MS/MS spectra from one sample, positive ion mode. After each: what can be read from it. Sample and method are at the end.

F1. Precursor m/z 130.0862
130.086;0.124 <C6H12NO2+ precursor>
97.007;0.036
85.065;0.109 <C5H9O+ (CH3NO lost)>
85.028;0.306 <C4H5O2+ (C2H7N lost)>
84.081;0.026
84.044;1.000 <C4H6NO+ (C2H6O lost)>
The ion is C6H12NO2+. Retention 0.7 min.

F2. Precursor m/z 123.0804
123.080;1.000 <C8H11O+ precursor>
118.035;0.008
108.057;0.009
105.070;0.053 <C8H9+ (H2O lost)>
105.033;0.011
100.024;0.021
95.085;0.406 <C7H11+ (CO lost)>
95.049;0.188 <C6H7O+ (C2H4 lost)>
93.070;0.069 <C7H9+ (CH2O lost)>
91.054;0.010
82.065;0.052
81.070;0.186 <C6H9+ (C2H2O lost)>
81.034;0.024 <C5H5O+ (C3H6 lost)>
79.054;0.093 <C6H7+ (C2H4O lost)>
The ion is C8H11O+. Retention 0.7 min.

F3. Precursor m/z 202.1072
202.107;0.120 <C9H16NO4+ precursor>
184.133;0.082
184.097;0.128 <C9H14NO3+ (H2O lost)>
167.070;0.521 <C9H11O3+ (H2O + NH3 lost)>
166.087;0.058 <C9H12NO2+ (2 H2O lost)>
156.138;0.441
156.102;0.026
144.102;0.035
142.087;0.028
140.047;0.028
138.091;0.062 <C8H12NO+ (CH2O2 + H2O lost)>
130.865;0.021
123.044;0.040
116.071;0.027
114.091;0.026
113.059;0.027
112.076;0.040 <C6H10NO+ (C3H6O3 lost)>
104.071;0.184 <C4H10NO2+ (C5H6O2 lost)>
102.091;0.028
100.076;0.028
100.039;0.044 <C4H6NO2+>
99.044;1.000 <C5H7O2+>
98.121;0.023
98.060;0.038
95.049;0.030
88.039;0.030
87.044;0.175 <C4H7O2+>
86.096;0.032
86.060;0.631 <C4H8NO+>
84.044;0.079 <C4H6NO+>
78.103;0.021
Tentative composition C9H16NO4+. Retention 0.7 min.

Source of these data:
Species named by the depositors: Homo sapiens
MS platform: Q Exactive
Setting: house
Extract: ethanol
Material: surface swab
Study: Homechem LCMS data
